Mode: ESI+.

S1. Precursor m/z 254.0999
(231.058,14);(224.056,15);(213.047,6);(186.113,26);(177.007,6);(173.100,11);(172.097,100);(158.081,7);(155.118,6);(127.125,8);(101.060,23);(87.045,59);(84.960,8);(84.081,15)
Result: Likely formula C10H17NO5 ([M+Na]+, ion C10H17NNaO5+). Class: Carboxylic acids and derivatives. This ion alone may not settle the call. Observed at 2.3 min.
Assigned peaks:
  186.113 C9H16NO3+ loss of CHNaO2
  172.097 C8H14NO3+ loss of C2H3NaO2
  158.081 C7H12NO3+ loss of C3H5NaO2
  101.060 C5H9O2+
  87.045 C4H7O2+
  84.081 C5H10N+

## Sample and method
Species: Zea mays
Acquired on: Q-Exactive
Sample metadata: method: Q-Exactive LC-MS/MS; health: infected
Data set: 3D-Maize I
Keywords: Maize, Metabolomics, LC-MS/MS
